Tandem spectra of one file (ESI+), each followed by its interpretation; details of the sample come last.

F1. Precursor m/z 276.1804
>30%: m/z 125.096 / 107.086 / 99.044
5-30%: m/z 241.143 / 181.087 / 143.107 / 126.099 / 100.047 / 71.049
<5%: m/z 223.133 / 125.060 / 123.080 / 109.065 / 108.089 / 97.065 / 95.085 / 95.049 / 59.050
Ion C13H26NO5+, likely [M+NH4]+ of C13H22O5; structure open. Retention 2.7 min.

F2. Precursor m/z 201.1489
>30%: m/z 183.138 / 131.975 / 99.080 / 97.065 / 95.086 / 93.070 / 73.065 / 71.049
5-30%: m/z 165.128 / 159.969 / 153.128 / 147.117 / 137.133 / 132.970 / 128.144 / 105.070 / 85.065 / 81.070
Ion formula C11H21O3+; adduct and structure open. Retention 2.2 min.

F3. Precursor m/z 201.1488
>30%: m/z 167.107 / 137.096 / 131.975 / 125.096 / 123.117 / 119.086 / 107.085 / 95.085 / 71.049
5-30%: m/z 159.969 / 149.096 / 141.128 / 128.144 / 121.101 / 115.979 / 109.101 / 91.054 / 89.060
Ion formula C11H21O3+; adduct and structure open. Retention 2.9 min.

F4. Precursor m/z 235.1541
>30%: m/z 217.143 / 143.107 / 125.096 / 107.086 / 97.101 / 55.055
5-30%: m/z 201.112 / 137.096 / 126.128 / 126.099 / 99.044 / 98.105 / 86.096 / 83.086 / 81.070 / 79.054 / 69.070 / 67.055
Level 4: C11H22O5 | [M+H]+. Retention 2.6 min.

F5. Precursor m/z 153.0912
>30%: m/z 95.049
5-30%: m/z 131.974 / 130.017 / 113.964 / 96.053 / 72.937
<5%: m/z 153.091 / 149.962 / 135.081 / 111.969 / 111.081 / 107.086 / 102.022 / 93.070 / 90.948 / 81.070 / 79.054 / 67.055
Ion C9H13O2+, likely [M+H]+ of C9H12O2; structure open. Retention 2.3 min.

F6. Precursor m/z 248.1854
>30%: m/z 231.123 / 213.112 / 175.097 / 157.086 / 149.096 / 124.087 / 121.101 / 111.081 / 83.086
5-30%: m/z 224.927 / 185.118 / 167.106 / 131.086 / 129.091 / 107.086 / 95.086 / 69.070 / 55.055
Ion C12H26NO4+, likely [M+NH4]+ of C12H22O4; structure open. Retention 2.6 min.

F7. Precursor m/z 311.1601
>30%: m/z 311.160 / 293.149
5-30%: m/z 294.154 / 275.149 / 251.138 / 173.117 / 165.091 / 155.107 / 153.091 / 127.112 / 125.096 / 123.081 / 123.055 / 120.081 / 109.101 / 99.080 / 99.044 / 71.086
Best ion formula, uncertain: C15H23N2O5+. This ion alone may not settle the call. Retention 2.7 min.

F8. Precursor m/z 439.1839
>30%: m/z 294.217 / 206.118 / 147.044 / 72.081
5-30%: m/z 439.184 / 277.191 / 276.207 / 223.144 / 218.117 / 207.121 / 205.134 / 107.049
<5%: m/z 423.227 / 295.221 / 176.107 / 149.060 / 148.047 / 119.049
Ion C22H28N2NaO6+, likely [M+Na]+ of C22H28N2O6; structure open. Likely class: Phenols. This ion alone may not settle the call. Retention 2.7 min.

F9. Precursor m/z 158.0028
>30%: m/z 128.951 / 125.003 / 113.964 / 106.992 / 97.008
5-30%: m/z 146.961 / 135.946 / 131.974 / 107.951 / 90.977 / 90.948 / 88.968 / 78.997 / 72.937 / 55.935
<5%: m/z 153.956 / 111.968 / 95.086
No annotation. Retention 2.8 min.

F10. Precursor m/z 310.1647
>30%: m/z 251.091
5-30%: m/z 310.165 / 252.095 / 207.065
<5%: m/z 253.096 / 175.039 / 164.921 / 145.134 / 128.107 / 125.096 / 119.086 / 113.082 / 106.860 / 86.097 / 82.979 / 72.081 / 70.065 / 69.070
[M]+ of C16H24NO5: Sinapine, COc1cc(C=CC(=O)OCC[N+](C)(C)C)cc(OC)c1O. Retention 2.4 min.
Candidates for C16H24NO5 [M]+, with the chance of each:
- Sinapine, COc1cc(C=CC(=O)OCC[N+](C)(C)C)cc(OC)c1O 0.93
- not listed 0.07

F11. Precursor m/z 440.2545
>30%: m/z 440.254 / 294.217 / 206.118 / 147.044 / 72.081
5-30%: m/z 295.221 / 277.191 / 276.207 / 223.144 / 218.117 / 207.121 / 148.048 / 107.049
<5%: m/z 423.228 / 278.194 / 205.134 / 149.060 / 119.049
Level 3: related to the [M+H]+ ion of Dicoumaroyl Spermidine, O=C(C=Cc1ccc(O)cc1)NCCCCNCCCNC(=O)C=Cc1ccc(O)cc1, with +H2 (+2.0157 Da). That gives C25H33N3O4 ([M+H]+). Likely change: two more hydrogens (a reduced form). The link is tentative. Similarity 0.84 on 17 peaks. Retention 2.7 min.

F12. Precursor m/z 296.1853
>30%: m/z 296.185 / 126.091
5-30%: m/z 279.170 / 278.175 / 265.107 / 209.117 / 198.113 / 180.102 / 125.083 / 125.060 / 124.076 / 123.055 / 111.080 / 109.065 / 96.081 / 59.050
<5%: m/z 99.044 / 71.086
Ion formula C16H26NO4+; adduct and structure open. Retention 2.7 min.

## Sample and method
Organism: Homo sapiens
Acquired on: Q Exactive
This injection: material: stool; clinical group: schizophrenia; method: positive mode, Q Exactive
Title: Schizophrenia and aging study
Accession: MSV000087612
